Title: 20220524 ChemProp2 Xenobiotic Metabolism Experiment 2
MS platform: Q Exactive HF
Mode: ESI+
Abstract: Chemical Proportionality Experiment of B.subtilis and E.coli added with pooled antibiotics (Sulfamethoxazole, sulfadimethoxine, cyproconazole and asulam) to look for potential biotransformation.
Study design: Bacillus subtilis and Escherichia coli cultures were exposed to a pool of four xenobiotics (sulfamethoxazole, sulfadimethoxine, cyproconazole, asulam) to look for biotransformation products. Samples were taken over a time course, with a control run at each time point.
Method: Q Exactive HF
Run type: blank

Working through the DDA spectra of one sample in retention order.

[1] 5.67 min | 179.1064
57.0705|59 C4H9+
59.0498|11 C3H7O+
81.0706|7 C6H9+ loss of C5H6O2
95.0498|8 C6H7O+ loss of C5H8O
95.0859|6 C7H11+ loss of C4H4O2
119.0858|6 C9H11+ loss of C2H4O2
121.1013|5 C9H13+ loss of C2H2O2
123.0441|15 C7H7O2+ loss of C4H8
135.1167|5 C10H15+ loss of CO2
161.0959|5 C11H13O+ loss of H2O
164.0404|5
179.1063|100 C11H15O2+ (precursor)
-> Composition C11H15O2+; not identified further. Possibly formed in the source. Confidence 1.00.

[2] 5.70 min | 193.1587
57.0704|15 C4H9+
67.0548|11 C5H7+
69.0703|15 C5H9+
81.0701|19 C6H9+
83.0858|11 C6H11+
95.0857|24 C7H11+ loss of C6H10O
109.1014|72 C8H13+ loss of C5H8O
119.0856|20 C9H11+ loss of C4H10O
123.0803|14 C8H11O+ loss of C5H10
133.1008|14 C10H13+ loss of C3H8O
135.1166|18 C10H15+ loss of C3H6O
137.0960|100 C9H13O+ loss of C4H8
175.1482|13 C13H19+ loss of H2O
193.1579|74 C13H21O+ (precursor)
-> C13H21O+; most likely C13H20O as [M+H]+. No structure assigned. Confidence 0.78.
Ranked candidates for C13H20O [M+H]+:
- beta-ionone, CC(=O)C=CC1=C(C)CCCC1(C)C: 29%
- 2-methyl-3-(2,6,6-trimethylcyclohex-2-en-1-yl)prop-2-enal, CC(C=O)=CC1C(C)=CCCC1(C)C: 4%
- 3a,6-dimethyl-6a-propan-2-yl-3,4-dihydro-1H-pentalen-2-one, CC1=CCC2(C)CC(=O)CC12C(C)C: 4%
- CC(C)=C1CCC2(C)CC(=O)CC12C: 3%
- not listed: 60%

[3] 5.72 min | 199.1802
69.0705|4
72.0448|5 C3H6NO+
74.0970|100 C4H12N+
80.9482|3
83.0858|6 C6H11+
98.8905|2
100.0759|28 C5H10NO+ loss of C6H13N
189.9727|2
199.1805|22 C11H23N2O+ (precursor)
-> C11H23N2O+; most likely C11H22N2O as [M+H]+. No structure assigned. Confidence 0.96.
Ranked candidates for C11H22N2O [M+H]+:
- 3-cyclohexyl-1,1-diethylurea, CCN(CC)C(=O)NC1CCCCC1: 20%
- not listed: 80%

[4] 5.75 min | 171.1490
55.0549|13 C4H7+
56.0639|2
72.0449|98 C3H6NO+ loss of C6H13N
83.0860|27 C6H11+ loss of C3H8N2O
89.0714|100 C3H9N2O+ loss of C6H10
171.1491|86 C9H19N2O+ (precursor)
-> C9H19N2O+; most likely C9H18N2O as [M+H]+. No structure assigned. Confidence 0.91.
Ranked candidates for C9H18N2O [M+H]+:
- 3-Cyclohexyl-1,1-dimethylurea, CN(C)C(=O)NC1CCCCC1: 28%
- not listed: 72%

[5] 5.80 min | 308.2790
57.0706|38 C4H9+
71.0862|39 C5H11+
85.1017|37 C6H13+
89.0601|100
133.0857|12
151.0969|25 C6H15O4+
220.8413|32
235.1440|6
285.0104|10
-> C16H38NO4+; most likely C16H34O4 as [M+NH4]+. No structure assigned. Class: Organooxygen compounds. Confidence 0.94.
Ranked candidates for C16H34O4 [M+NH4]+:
- 2-[2-(2-decoxyethoxy)ethoxy]ethanol, CCCCCCCCCCOCCOCCOCCO: 49%
- 2-[2-[2-(8-methylnonoxy)ethoxy]ethoxy]ethanol, CC(C)CCCCCCCOCCOCCOCCO: 14%
- 2-[2-[2-(3-methylnonoxy)ethoxy]ethoxy]ethanol, CCCCCCC(C)CCOCCOCCOCCO: 6%
- 2-[2-[2-(7-methylnonoxy)ethoxy]ethoxy]ethanol, CCC(C)CCCCCCOCCOCCOCCO: 4%
- not listed: 27%

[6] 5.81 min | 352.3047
57.0705|33 C4H9+
71.0860|23 C5H11+
74.0969|100
85.1016|21 C6H13+
89.0601|88
90.9773|4
107.0705|6 C4H11O3+
111.1015|5
133.0860|21
195.1226|8 C8H19O5+
199.0285|5
220.9248|28
227.0803|5
-> Composition C18H42NO5+; not identified further. Confidence 0.99.

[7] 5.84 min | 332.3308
58.0657|7 C3H8N+
91.0545|6 C7H7+
119.0856|100 C9H11+
212.2373|12 C14H30N+
224.7792|3
332.3309|22 C23H42N+ (precursor)
-> Composition C23H42N+; not identified further. Class: Benzene and substituted derivatives. Confidence 1.00.

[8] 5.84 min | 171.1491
55.0549|13 C4H7+
72.0450|95 C3H6NO+ loss of C6H13N
83.0861|24 C6H11+ loss of C3H8N2O
89.0714|100 C3H9N2O+ loss of C6H10
141.0587|3
171.1492|88 C9H19N2O+ (precursor)
-> C9H19N2O+; most likely C9H18N2O as [M+H]+. No structure assigned. Confidence 0.91.
Ranked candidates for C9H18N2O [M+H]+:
- 3-Cyclohexyl-1,1-dimethylurea, CN(C)C(=O)NC1CCCCC1: 28%
- not listed: 72%

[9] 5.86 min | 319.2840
57.0705|89 C4H9+
69.0708|5 C5H9+
71.0861|69 C5H11+
85.1016|39 C6H13+
89.0601|100
107.0701|6
114.1088|5
127.9669|5
133.0858|11
151.0962|10 C6H15O4+
155.1625|5
219.1482|35
219.1740|11
303.3313|7
-> Level 2: Triethylene Glycol Monododecyl Ether | C18H38O4 | [M+H]+ | CCCCCCCCCCCCOCCOCCOCCO Branching and double-bond position are not determined by this spectrum.

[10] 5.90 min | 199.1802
69.0702|3
72.0450|5 C3H6NO+
74.0970|100 C4H12N+
80.9485|7
82.9455|2
83.0858|7 C6H11+
100.0760|37 C5H10NO+ loss of C6H13N
147.8797|3
199.1804|24 C11H23N2O+ (precursor)
-> C11H23N2O+; most likely C11H22N2O as [M+H]+. No structure assigned. Confidence 0.96.
Ranked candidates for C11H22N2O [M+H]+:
- 3-cyclohexyl-1,1-diethylurea, CCN(CC)C(=O)NC1CCCCC1: 20%
- not listed: 80%

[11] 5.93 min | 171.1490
55.0548|9 C4H7+
56.9673|2
72.0449|87 C3H6NO+ loss of C6H13N
79.9389|3
83.0859|22 C6H11+ loss of C3H8N2O
89.0713|100 C3H9N2O+ loss of C6H10
108.1491|3
171.1492|87 C9H19N2O+ (precursor)
-> C9H19N2O+; most likely C9H18N2O as [M+H]+. No structure assigned. Confidence 0.90.
Ranked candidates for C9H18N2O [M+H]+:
- 3-Cyclohexyl-1,1-dimethylurea, CN(C)C(=O)NC1CCCCC1: 28%
- not listed: 72%

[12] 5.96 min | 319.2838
57.0705|54 C4H9+
71.0861|47 C5H11+
73.0652|3 C4H9O+
85.1018|24 C6H13+
89.0601|100
97.1012|4 C7H13+
107.0703|7 C4H11O3+
133.0860|12
151.0964|14 C6H15O4+
168.8911|3
217.7757|41
263.1985|3
284.2299|3
-> Putatively Triethylene Glycol Monododecyl Ether (C18H38O4, [M+H]+): CCCCCCCCCCCCOCCOCCOCCO The spectrum does not place double bonds or branches.

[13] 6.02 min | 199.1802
55.0549|5 C4H7+
57.0705|3
69.0704|20 C5H9+
72.0448|6 C3H6NO+
74.0970|100 C4H12N+
80.9481|8
82.9450|5
83.0858|7 C6H11+
98.0391|3
100.0760|30 C5H10NO+ loss of C6H13N
111.1171|5 C8H15+ loss of C3H8N2O
199.1809|19 C11H23N2O+ (precursor)
-> C11H23N2O+; most likely C11H22N2O as [M+H]+. No structure assigned. Confidence 0.95.
Ranked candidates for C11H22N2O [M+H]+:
- 3-cyclohexyl-1,1-diethylurea, CCN(CC)C(=O)NC1CCCCC1: 20%
- not listed: 80%

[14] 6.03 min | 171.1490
55.0548|10 C4H7+
72.0450|92 C3H6NO+ loss of C6H13N
83.0861|24 C6H11+ loss of C3H8N2O
89.0714|100 C3H9N2O+ loss of C6H10
104.8758|3
171.1492|81 C9H19N2O+ (precursor)
-> C9H19N2O+; most likely C9H18N2O as [M+H]+. No structure assigned. Confidence 0.91.
Ranked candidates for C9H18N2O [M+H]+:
- 3-Cyclohexyl-1,1-dimethylurea, CN(C)C(=O)NC1CCCCC1: 28%
- not listed: 72%

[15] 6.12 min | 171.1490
55.0549|11 C4H7+
72.0449|94 C3H6NO+ loss of C6H13N
83.0858|21 C6H11+ loss of C3H8N2O
89.0713|100 C3H9N2O+ loss of C6H10
171.1491|87 C9H19N2O+ (precursor)
-> C9H19N2O+; most likely C9H18N2O as [M+H]+. No structure assigned. Confidence 0.91.
Ranked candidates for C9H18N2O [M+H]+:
- 3-Cyclohexyl-1,1-dimethylurea, CN(C)C(=O)NC1CCCCC1: 28%
- not listed: 72%

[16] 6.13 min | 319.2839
57.0706|47 C4H9+
69.0705|3
71.0861|33 C5H11+
85.1017|21 C6H13+
89.0602|100
107.0704|6 C4H11O3+
133.0860|11
151.0966|11 C6H15O4+
224.7755|3
-> [M+H]+, C18H38O4, CCCCCCCCCCCCOCCOCCOCCO, Triethylene Glycol Monododecyl Ether [level 2] Chain, branch and double-bond positions are not determined.

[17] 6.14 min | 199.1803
55.0548|4
64.9379|2
69.0703|6 C5H9+
72.0448|6 C3H6NO+
74.0970|100 C4H12N+
80.9481|7
82.9456|4
83.0860|7 C6H11+
100.0760|26 C5H10NO+ loss of C6H13N
131.0122|3
199.1811|21 C11H23N2O+ (precursor)
-> C11H23N2O+; most likely C11H22N2O as [M+H]+. No structure assigned. Class: Organic carbonic acids and derivatives. Confidence 0.96.
Ranked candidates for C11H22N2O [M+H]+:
- 3-cyclohexyl-1,1-diethylurea, CCN(CC)C(=O)NC1CCCCC1: 20%
- not listed: 80%

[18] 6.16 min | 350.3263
57.0705|35 C4H9+
71.0861|25 C5H11+
74.0970|29
85.1014|17 C6H13+
89.0602|100
107.0703|8 C4H11O3+
133.0857|15
151.0963|43 C6H15O4+
227.2010|7
275.9712|6
303.3285|11
-> Composition C19H44NO4+; not identified further. Confidence 1.00.

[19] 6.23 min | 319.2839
57.0705|46 C4H9+
71.0861|40 C5H11+
77.8947|2
85.1017|20 C6H13+
89.0601|100
99.1175|3 C7H15+
107.0703|5 C4H11O3+
133.0856|7
151.0960|8 C6H15O4+
279.3236|2
-> Neutral formula C18H38O4 ([M+H]+); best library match Triethylene Glycol Monododecyl Ether, SMILES CCCCCCCCCCCCOCCOCCOCCO. The spectrum does not place double bonds or branches.

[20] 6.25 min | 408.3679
57.0706|13 C4H9+
71.0859|3
74.0970|100
89.0601|64
107.0704|8 C4H11O3+
133.0859|27
151.0971|5 C6H15O4+
195.1227|27 C8H19O5+
217.7681|18
217.7947|22
303.3207|5
305.9419|3
-> Composition C22H50NO5+; not identified further. Confidence 0.97.

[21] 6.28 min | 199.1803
72.0451|5 C3H6NO+
74.0969|100 C4H12N+
80.9481|7
83.0859|8 C6H11+
100.0760|29 C5H10NO+ loss of C6H13N
199.1807|25 C11H23N2O+ (precursor)
-> C11H23N2O+; most likely C11H22N2O as [M+H]+. No structure assigned. Confidence 0.96.
Ranked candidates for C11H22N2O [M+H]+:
- 3-cyclohexyl-1,1-diethylurea, CCN(CC)C(=O)NC1CCCCC1: 20%
- not listed: 80%

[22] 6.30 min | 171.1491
55.0551|9 C4H7+
72.0449|99 C3H6NO+ loss of C6H13N
83.0859|23 C6H11+ loss of C3H8N2O
85.0813|3
89.0713|100 C3H9N2O+ loss of C6H10
171.1491|91 C9H19N2O+ (precursor)
-> C9H19N2O+; most likely C9H18N2O as [M+H]+. No structure assigned. Confidence 0.91.
Ranked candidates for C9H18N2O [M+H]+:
- 3-Cyclohexyl-1,1-dimethylurea, CN(C)C(=O)NC1CCCCC1: 28%
- not listed: 72%

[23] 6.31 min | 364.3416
57.0705|16 C4H9+
71.0859|7 C5H11+
74.0969|100
85.1014|5 C6H13+
89.0601|27
133.0855|4
151.0965|9 C6H15O4+
-> Composition C20H46NO4+; not identified further. Another ion of the same compound would help confirm this. Confidence 0.91.

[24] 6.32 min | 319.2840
57.0705|51 C4H9+
69.0699|2 C5H9+
71.0861|39 C5H11+
85.1015|23 C6H13+
89.0601|100
89.9037|3
107.0707|3
133.0858|10
139.0282|2
140.0368|2
151.0965|9 C6H15O4+
248.8008|2
288.2930|3
-> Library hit: Triethylene Glycol Monododecyl Ether; C18H38O4; [M+H]+; CCCCCCCCCCCCOCCOCCOCCO. Chain, branch and double-bond positions are not determined.

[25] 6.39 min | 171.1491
55.0549|7 C4H7+
62.9822|4
72.0450|91 C3H6NO+ loss of C6H13N
83.0859|25 C6H11+ loss of C3H8N2O
89.0713|100 C3H9N2O+ loss of C6H10
171.1491|81 C9H19N2O+ (precursor)
-> C9H19N2O+; most likely C9H18N2O as [M+H]+. No structure assigned. Confidence 0.91.
Ranked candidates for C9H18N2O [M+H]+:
- 3-Cyclohexyl-1,1-dimethylurea, CN(C)C(=O)NC1CCCCC1: 28%
- not listed: 72%

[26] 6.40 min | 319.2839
57.0705|41 C4H9+
69.0701|4 C5H9+
71.0861|31 C5H11+
79.0204|2
85.1016|17 C6H13+
89.0601|100
98.8984|3
99.1174|3
133.0857|11
151.0966|7 C6H15O4+
259.7286|3
-> C18H38O4, seen as [M+H]+. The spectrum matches Triethylene Glycol Monododecyl Ether, CCCCCCCCCCCCOCCOCCOCCO (MSI level 2). Branching and double-bond position are not determined by this spectrum.

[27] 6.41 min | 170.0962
81.8941|1
92.0498|13 C6H6N+ loss of C6H6
93.0577|12 C6H7N+•
114.1278|3
170.0963|100 C12H12N+ (precursor)
-> Composition C12H12N+; not identified further. Confidence 1.00.

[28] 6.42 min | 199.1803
65.0652|3
72.0448|5 C3H6NO+
74.0969|100 C4H12N+
80.9482|11
82.9452|4
83.0857|8 C6H11+
100.0760|27 C5H10NO+ loss of C6H13N
168.9065|3
199.1808|24 C11H23N2O+ (precursor)
-> C11H23N2O+; most likely C11H22N2O as [M+H]+. No structure assigned. Confidence 0.95.
Ranked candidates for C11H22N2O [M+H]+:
- 3-cyclohexyl-1,1-diethylurea, CCN(CC)C(=O)NC1CCCCC1: 20%
- not listed: 80%

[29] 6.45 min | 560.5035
60.0449|14 C2H6NO+
74.0969|14 C4H12N+
81.0705|8 C6H9+
95.0857|14 C7H11+
109.1011|8 C8H13+
123.1166|7 C9H15+
151.1477|6 C11H19+
187.2088|5
224.7779|10
224.8018|10
362.7755|6
524.4797|6
542.4952|25 C36H64NO2+ loss of H2O
560.5029|100 C36H66NO3+ (precursor)
-> C36H66NO3+; most likely C36H65NO3 as [M+H]+. No structure assigned. Confidence 0.72.
Ranked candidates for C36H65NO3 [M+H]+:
- CC(CCC(O)C(O)C(O)CN)C1CCC2(C)C1CCC1(C)C2CCC2C3(C)CCC(C)C(C)(C)C3CCC21C: 23%
- not listed: 77%

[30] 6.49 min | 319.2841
57.0705|46 C4H9+
69.0704|4 C5H9+
71.0861|40 C5H11+
85.1017|21 C6H13+
89.0601|100
107.0706|5
133.0864|8
151.0964|12 C6H15O4+
217.7647|19
217.7914|25
303.3293|7
-> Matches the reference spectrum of Triethylene Glycol Monododecyl Ether. Formula C18H38O4, ion [M+H]+, structure C(C)CCCCCCCCCCOCCOCCOCCO. Branching and double-bond position are not determined by this spectrum.

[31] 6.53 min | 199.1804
62.9822|4
72.0449|6 C3H6NO+
74.0969|100 C4H12N+
80.9482|9
82.9454|5
83.0863|4 C6H11+
100.0759|28 C5H10NO+ loss of C6H13N
199.1808|24 C11H23N2O+ (precursor)
-> C11H23N2O+; most likely C11H22N2O as [M+H]+. No structure assigned. Confidence 0.95.
Ranked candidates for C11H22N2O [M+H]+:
- 3-cyclohexyl-1,1-diethylurea, CCN(CC)C(=O)NC1CCCCC1: 20%
- not listed: 80%

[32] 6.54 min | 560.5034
60.0450|22 C2H6NO+
74.0969|13 C4H12N+
81.0701|11 C6H9+
95.0858|16 C7H11+
109.1012|11 C8H13+
123.1169|8 C9H15+
151.1483|9 C11H19+
224.7847|13
227.2001|7 C14H27O2+
255.2312|7 C16H31O2+
303.3339|6
339.1235|6
542.4919|22 C36H64NO2+ loss of H2O
560.5032|100 C36H66NO3+ (precursor)
-> Best ion formula, uncertain: C36H66NO3+. Confidence 0.58.
Ranked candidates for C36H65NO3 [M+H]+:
- CC(CCC(O)C(O)C(O)CN)C1CCC2(C)C1CCC1(C)C2CCC2C3(C)CCC(C)C(C)(C)C3CCC21C: 12%
- not listed: 88%

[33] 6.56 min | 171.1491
55.0547|10 C4H7+
72.0449|86 C3H6NO+ loss of C6H13N
73.9497|4
83.0859|27 C6H11+ loss of C3H8N2O
89.0714|100 C3H9N2O+ loss of C6H10
149.0229|3
171.1491|99 C9H19N2O+ (precursor)
-> C9H19N2O+; most likely C9H18N2O as [M+H]+. No structure assigned. Confidence 0.90.
Ranked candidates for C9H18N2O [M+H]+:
- 3-Cyclohexyl-1,1-dimethylurea, CN(C)C(=O)NC1CCCCC1: 28%
- not listed: 72%
